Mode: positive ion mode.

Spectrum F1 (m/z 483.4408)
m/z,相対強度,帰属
297.2434,136,C18H33O3+
147.0651,446,C6H11O4+
129.0554,639,C6H9O3+
111.0448,367,C6H7O2+
101.0603,648,C5H9O2+
91.9314,664,
85.1019,819,C6H13+
71.0864,971,C5H11+
59.0613,239,
57.0708,1000,C4H9+
Call: Likely formula C30H58O4 ([M+H]+, ion C30H59O4+). RT 700 s.
Candidates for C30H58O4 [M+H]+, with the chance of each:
  24% bis(10-methylundecyl) hexanedioate, CC(C)CCCCCCCCCOC(=O)CCCCC(=O)OCCCCCCCCCC(C)C
  9% didodecyl hexanedioate, CCCCCCCCCCCCOC(=O)CCCCC(=O)OCCCCCCCCCCCC
  5% bis(2-ethyldecyl) hexanedioate, CCCCCCCCC(CC)COC(=O)CCCCC(=O)OCC(CC)CCCCCCCC
  4% bis(2-butyloctyl) hexanedioate, CCCCCCC(CCCC)COC(=O)CCCCC(=O)OCC(CCCC)CCCCCC
  58% none of these

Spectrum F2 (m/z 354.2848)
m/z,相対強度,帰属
175.1332,61,C9H19O3+
163.1331,32,
119.0707,38,
104.0792,38,
103.0760,1000,C5H11O2+
101.0967,32,
89.0604,28,
87.0448,118,C4H7O2+
59.0500,217,C3H7O+
Call: Likely formula C17H36O6 ([M+NH4]+, ion C17H40NO6+). RT 699 s.
Candidates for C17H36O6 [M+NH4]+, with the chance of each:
  42% CCCCOCCOCCOCOCCOCCOCCCC
  58% none of these

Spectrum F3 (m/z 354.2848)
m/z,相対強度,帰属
175.1332,59,C9H19O3+
163.1332,32,
119.0708,36,
104.0793,31,
103.0760,1000,C5H11O2+
101.0967,33,
89.0605,25,
87.0448,116,C4H7O2+
59.0501,232,C3H7O+
Call: Likely formula C17H36O6 ([M+NH4]+, ion C17H40NO6+). Class: Organooxygen compounds. RT 717 s.
Candidates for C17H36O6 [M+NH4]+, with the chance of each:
  42% CCCCOCCOCCOCOCCOCCOCCCC
  58% none of these

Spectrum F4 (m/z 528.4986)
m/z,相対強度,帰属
511.4735,158,C32H63O4+
329.2687,203,C19H37O4+
311.2585,493,
147.0655,268,C6H11O4+
129.0549,423,C6H9O3+
111.0448,329,C6H7O2+
101.0603,387,C5H9O2+
85.1019,643,C6H13+
71.0864,1000,C5H11+
57.0708,780,C4H9+
Call: Ion formula C32H66NO4+; adduct and structure open. RT 704 s.

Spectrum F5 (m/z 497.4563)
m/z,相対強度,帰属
340.3226,240,
297.2438,155,C18H33O3+
147.0654,341,C6H11O4+
129.0549,547,C6H9O3+
111.0445,412,C6H7O2+
101.0604,512,C5H9O2+
99.1175,125,C7H15+
85.1019,780,C6H13+
71.0863,1000,C5H11+
57.0708,902,C4H9+
Call: Ion formula C31H61O4+; adduct and structure open. Class: Fatty Acyls. RT 691 s.

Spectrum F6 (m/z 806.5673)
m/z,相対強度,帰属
806.5685,80,C46H81NO8P+ (precursor)
185.0772,28,
184.0737,1000,
146.9820,30,
125.0002,101,C2H6O4P+
86.0972,192,C5H12N+
60.0817,36,
Call: Lipid PC 38:6 (C46H80NO8P, [M+H]+); chains and positions are not fixed. RT 692 s.

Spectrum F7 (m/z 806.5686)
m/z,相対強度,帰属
806.5710,70,C46H81NO8P+ (precursor)
185.0772,25,
184.0737,1000,
125.0002,104,C2H6O4P+
86.0972,181,C5H12N+
60.0817,37,
Call: Fragments are those of a phosphatidylcholine. Mass fits PC 38:6, C46H80NO8P, as [M+H]+. RT 683 s.

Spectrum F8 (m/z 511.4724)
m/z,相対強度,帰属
470.3333,219,
469.3290,279,
311.2590,244,C19H35O3+
147.0655,336,C6H11O4+
129.0550,480,C6H9O3+
111.0447,410,C6H7O2+
101.0605,378,C5H9O2+
85.1019,710,C6H13+
71.0864,1000,C5H11+
57.0708,886,C4H9+
Call: Ion formula C32H63O4+; adduct and structure open. Class: Fatty Acyls. RT 688 s.

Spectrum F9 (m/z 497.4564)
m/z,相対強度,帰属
340.3213,202,
297.2434,131,C18H33O3+
147.0655,377,C6H11O4+
129.0550,597,C6H9O3+
111.0445,388,C6H7O2+
101.0604,560,C5H9O2+
99.1174,133,C7H15+
85.1020,721,C6H13+
71.0864,1000,C5H11+
57.0709,934,C4H9+
Call: Ion formula C31H61O4+; adduct and structure open. Class: Fatty Acyls. RT 682 s.

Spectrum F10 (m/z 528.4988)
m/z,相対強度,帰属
511.4730,178,C32H63O4+
329.2694,182,C19H37O4+
311.2584,373,
147.0652,352,C6H11O4+
129.0549,419,C6H9O3+
111.0446,273,C6H7O2+
101.0604,321,C5H9O2+
85.1019,562,C6H13+
71.0863,1000,C5H11+
57.0708,602,C4H9+
Call: Ion formula C32H66NO4+; adduct and structure open. Class: Fatty Acyls. RT 714 s.

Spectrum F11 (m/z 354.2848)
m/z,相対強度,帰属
175.1331,55,C9H19O3+
163.1330,32,
119.0706,38,
104.0793,38,
103.0759,1000,C5H11O2+
101.0967,37,
89.0604,27,
87.0448,114,C4H7O2+
59.0500,218,C3H7O+
Call: Likely formula C17H36O6 ([M+NH4]+, ion C17H40NO6+). Class: Organooxygen compounds. RT 690 s.
Candidates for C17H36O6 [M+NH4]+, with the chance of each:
  42% CCCCOCCOCCOCOCCOCCOCCCC
  58% none of these

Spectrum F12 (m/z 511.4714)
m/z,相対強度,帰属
470.3288,150,
469.3294,180,
311.2597,276,C19H35O3+
147.0654,350,C6H11O4+
129.0552,455,C6H9O3+
111.0447,414,C6H7O2+
101.0602,448,C5H9O2+
85.1020,770,C6H13+
71.0864,1000,C5H11+
57.0708,955,C4H9+
Call: Ion formula C32H63O4+; adduct and structure open. Class: Fatty Acyls. RT 697 s.

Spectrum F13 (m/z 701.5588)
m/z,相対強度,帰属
701.5593,49,C39H78N2O6P+ (precursor)
185.0771,39,
184.0737,1000,
125.0000,102,
91.9283,38,
86.0972,172,C5H12N+
59.0613,29,
Call: Fragments are those of a sphingomyelin. Mass fits SM 34:2;O2, C39H77N2O6P, as [M+H]+. Sum composition; the individual chains are not resolved. RT 695 s.

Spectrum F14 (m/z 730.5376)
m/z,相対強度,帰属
730.5378,94,C40H77NO8P+ (precursor)
185.0772,48,
184.0739,1000,
125.0002,103,C2H6O4P+
91.9327,46,
86.0972,179,C5H12N+
73.0293,31,
60.0817,38,
59.0612,28,
Call: Fragments are those of a phosphatidylcholine. Mass fits PC 32:2, C40H76NO8P, as [M+H]+. Sum composition; the individual chains are not resolved. RT 682 s.

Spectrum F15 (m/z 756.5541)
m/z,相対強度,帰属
756.5549,81,C42H79NO8P+ (precursor)
185.0773,38,
184.0738,1000,
125.0002,101,C2H6O4P+
86.0972,181,C5H12N+
60.0817,38,
Call: PC 34:3, C42H78NO8P, [M+H]+; phosphatidylcholine by its class-specific fragments. Only the total of carbons and double bonds is known. RT 711 s.

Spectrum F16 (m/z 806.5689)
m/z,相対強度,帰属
806.5703,76,C46H81NO8P+ (precursor)
185.0775,27,
184.0737,1000,
125.0003,103,C2H6O4P+
86.0972,194,C5H12N+
60.0816,36,
Call: phosphatidylcholine; PC 38:6; C46H80NO8P; [M+H]+. Only the total of carbons and double bonds is known. RT 710 s.

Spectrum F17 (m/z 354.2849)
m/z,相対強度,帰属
175.1333,58,C9H19O3+
163.1332,34,
119.0707,33,
104.0793,39,
103.0760,1000,C5H11O2+
101.0968,34,
89.0605,27,
87.0448,112,C4H7O2+
59.0501,223,C3H7O+
Call: Likely formula C17H36O6 ([M+NH4]+, ion C17H40NO6+). Class: Organooxygen compounds. RT 681 s.
Candidates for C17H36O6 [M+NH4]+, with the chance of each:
  42% CCCCOCCOCCOCOCCOCCOCCCC
  58% none of these

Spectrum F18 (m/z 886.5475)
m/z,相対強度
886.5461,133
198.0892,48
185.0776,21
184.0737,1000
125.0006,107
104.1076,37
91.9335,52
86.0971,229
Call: No annotation. RT 694 s.

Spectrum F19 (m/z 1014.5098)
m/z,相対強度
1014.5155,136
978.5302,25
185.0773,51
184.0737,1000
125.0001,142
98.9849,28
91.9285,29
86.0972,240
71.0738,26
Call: Not annotated. RT 709 s.

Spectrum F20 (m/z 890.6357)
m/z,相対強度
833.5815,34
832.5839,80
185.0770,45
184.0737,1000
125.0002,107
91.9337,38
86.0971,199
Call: No confident match or formula. RT 697 s.

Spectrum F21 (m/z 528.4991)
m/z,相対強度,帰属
511.4729,209,C32H63O4+
329.2701,164,C19H37O4+
311.2584,476,
147.0656,312,C6H11O4+
129.0551,476,C6H9O3+
111.0448,448,C6H7O2+
101.0605,425,C5H9O2+
85.1020,686,C6H13+
71.0864,1000,C5H11+
57.0708,828,C4H9+
Call: Ion formula C32H66NO4+; adduct and structure open. Class: Fatty Acyls. RT 683 s.

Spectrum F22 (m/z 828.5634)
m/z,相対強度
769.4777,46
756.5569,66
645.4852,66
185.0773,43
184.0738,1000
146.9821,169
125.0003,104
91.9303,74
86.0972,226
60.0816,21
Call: No annotation. RT 687 s.

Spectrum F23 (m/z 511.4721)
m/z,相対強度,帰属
470.3335,160,
469.3294,192,
311.2580,233,C19H35O3+
147.0654,308,C6H11O4+
129.0550,411,C6H9O3+
111.0446,360,C6H7O2+
101.0602,355,C5H9O2+
85.1019,670,C6H13+
71.0863,1000,C5H11+
57.0708,770,C4H9+
Call: Ion formula C32H63O4+; adduct and structure open. Class: Fatty Acyls. RT 705 s.

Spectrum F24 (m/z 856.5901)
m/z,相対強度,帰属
185.0779,42,
184.0738,1000,
125.0000,119,C2H6O4P+
86.0971,208,C5H12N+
60.0817,33,
Call: [M+H]+ of PC 42:9, C50H82NO8P (rule-based lipid annotation). RT 685 s.

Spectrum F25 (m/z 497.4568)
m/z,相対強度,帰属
297.2436,178,C18H33O3+
147.0656,496,C6H11O4+
129.0550,514,C6H9O3+
111.0445,457,C6H7O2+
101.0602,481,C5H9O2+
99.1176,125,C7H15+
85.1019,746,C6H13+
71.0864,1000,C5H11+
57.0708,967,C4H9+
55.0551,123,C4H7+
Call: Ion formula C31H61O4+; adduct and structure open. Class: Fatty Acyls. RT 709 s.

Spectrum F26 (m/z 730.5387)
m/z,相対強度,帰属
730.5355,123,C40H77NO8P+ (precursor)
550.3370,24,
249.0277,25,
184.0737,1000,
125.0005,111,C2H6O4P+
91.9307,210,
90.0453,20,
86.0972,173,C5H12N+
73.0293,41,C3H5O2+
59.0612,39,
Call: Level 3: PC 32:2 | C40H76NO8P | [M+H]+. RT 716 s.

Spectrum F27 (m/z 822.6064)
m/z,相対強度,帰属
185.0774,54,
184.0737,1000,
125.0003,101,C2H6O4P+
91.9342,51,
91.9280,72,
86.0971,197,C5H12N+
60.0815,58,C3H10N+
59.0612,83,
Call: Ion formula probably C47H85NO8P+. RT 709 s.

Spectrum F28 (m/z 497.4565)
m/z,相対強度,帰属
311.2589,122,C19H35O3+
297.2433,142,C18H33O3+
184.0739,94,
147.0656,342,C6H11O4+
129.0551,431,C6H9O3+
111.0447,376,C6H7O2+
101.0604,483,C5H9O2+
85.1020,680,C6H13+
71.0864,1000,C5H11+
57.0708,940,C4H9+
Call: Ion formula C31H61O4+; adduct and structure open. RT 699 s.

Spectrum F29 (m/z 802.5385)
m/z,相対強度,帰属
802.5330,390,C44H78NNaO8P+ (precursor)
743.4536,110,
619.4654,175,
184.0739,1000,
146.9821,434,C2H5NaO4P+
125.0007,130,
91.9324,111,
86.0971,469,C5H12N+
73.0292,50,C3H5O2+
59.0611,116,
Call: Ion formula C44H78NNaO8P+; adduct and structure open. Class: Glycerophospholipids. RT 685 s.

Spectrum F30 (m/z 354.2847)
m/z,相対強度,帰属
354.2853,20,C17H40NO6+ (precursor)
175.1332,50,C9H19O3+
163.1331,32,
119.0707,39,
104.0793,38,
103.0760,1000,C5H11O2+
101.0968,32,
89.0604,29,
87.0448,115,C4H7O2+
59.0500,223,C3H7O+
Call: Likely formula C17H36O6 ([M+NH4]+, ion C17H40NO6+). RT 708 s.
Candidates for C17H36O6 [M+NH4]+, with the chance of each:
  42% CCCCOCCOCCOCOCCOCCOCCCC
  58% none of these

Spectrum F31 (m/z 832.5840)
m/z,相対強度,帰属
832.5853,67,C48H83NO8P+ (precursor)
185.0773,32,
184.0737,1000,
125.0003,110,C2H6O4P+
86.0972,179,C5H12N+
60.0816,31,
Call: PC 40:7, C48H82NO8P, [M+H]+; phosphatidylcholine by its class-specific fragments. RT 699 s.

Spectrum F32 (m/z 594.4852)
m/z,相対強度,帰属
594.4849,334,C32H69NO6P+ (precursor)
403.4834,24,
184.0737,207,
125.0002,102,C2H6O4P+
107.0412,23,
104.1077,1000,C5H14NO+
91.9322,28,
86.0971,222,C5H12N+
60.0816,55,C3H10N+
59.0612,95,
Call: Ion formula C32H69NO6P+; adduct and structure open. Class: Glycerophospholipids. RT 696 s.

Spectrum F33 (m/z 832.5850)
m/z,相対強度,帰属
832.5881,57,C48H83NO8P+ (precursor)
185.0773,50,
184.0737,1000,
125.0003,105,C2H6O4P+
86.0972,189,C5H12N+
60.0818,36,
Call: phosphatidylcholine; PC 40:7; C48H82NO8P; [M+H]+. RT 708 s.

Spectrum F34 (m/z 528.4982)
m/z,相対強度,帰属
311.2582,387,
147.0656,351,C6H11O4+
129.0549,436,C6H9O3+
111.0446,448,C6H7O2+
101.0603,403,C5H9O2+
88.1128,247,
85.1020,646,C6H13+
71.0864,1000,C5H11+
59.0613,515,
57.0708,832,C4H9+
Call: Ion formula C32H66NO4+; adduct and structure open. Class: Fatty Acyls. RT 694 s.

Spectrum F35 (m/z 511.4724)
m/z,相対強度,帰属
470.3324,211,
469.3301,230,
311.2585,222,C19H35O3+
147.0656,325,C6H11O4+
129.0550,439,C6H9O3+
111.0447,347,C6H7O2+
101.0605,374,C5H9O2+
85.1019,649,C6H13+
71.0864,1000,C5H11+
57.0708,842,C4H9+
Call: Ion formula C32H63O4+; adduct and structure open. Class: Fatty Acyls. RT 714 s.

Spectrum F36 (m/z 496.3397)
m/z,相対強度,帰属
297.2429,275,C18H33O3+
184.0734,426,
147.0652,348,C6H11O4+
129.0549,499,C6H9O3+
111.0444,372,C6H7O2+
104.1073,323,C5H14NO+
101.0602,445,C5H9O2+
85.1019,705,C6H13+
71.0863,1000,C5H11+
57.0707,862,C4H9+
Call: LPC 16:0, C24H50NO7P, [M+H]+; lysophosphatidylcholine by its class-specific fragments. RT 692 s.

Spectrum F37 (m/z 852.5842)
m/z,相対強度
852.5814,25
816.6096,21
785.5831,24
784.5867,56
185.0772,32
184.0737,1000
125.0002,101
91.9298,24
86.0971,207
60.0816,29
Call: No annotation. RT 704 s.

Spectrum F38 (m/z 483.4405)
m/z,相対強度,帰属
297.2426,128,C18H33O3+
147.0653,324,C6H11O4+
129.0551,441,C6H9O3+
111.0446,523,C6H7O2+
101.0603,360,C5H9O2+
91.9338,340,
91.9273,212,
85.1019,564,C6H13+
71.0863,1000,C5H11+
57.0708,829,C4H9+
Call: Likely formula C30H58O4 ([M+H]+, ion C30H59O4+). RT 690 s.
Candidates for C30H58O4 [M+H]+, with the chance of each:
  24% bis(10-methylundecyl) hexanedioate, CC(C)CCCCCCCCCOC(=O)CCCCC(=O)OCCCCCCCCCC(C)C
  9% didodecyl hexanedioate, CCCCCCCCCCCCOC(=O)CCCCC(=O)OCCCCCCCCCCCC
  5% bis(2-ethyldecyl) hexanedioate, CCCCCCCCC(CC)COC(=O)CCCCC(=O)OCC(CC)CCCCCCCC
  4% bis(2-butyloctyl) hexanedioate, CCCCCCC(CCCC)COC(=O)CCCCC(=O)OCC(CCCC)CCCCCC
  58% none of these

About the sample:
Organism: Homo sapiens
Instrument: Q-Exactive
Preparation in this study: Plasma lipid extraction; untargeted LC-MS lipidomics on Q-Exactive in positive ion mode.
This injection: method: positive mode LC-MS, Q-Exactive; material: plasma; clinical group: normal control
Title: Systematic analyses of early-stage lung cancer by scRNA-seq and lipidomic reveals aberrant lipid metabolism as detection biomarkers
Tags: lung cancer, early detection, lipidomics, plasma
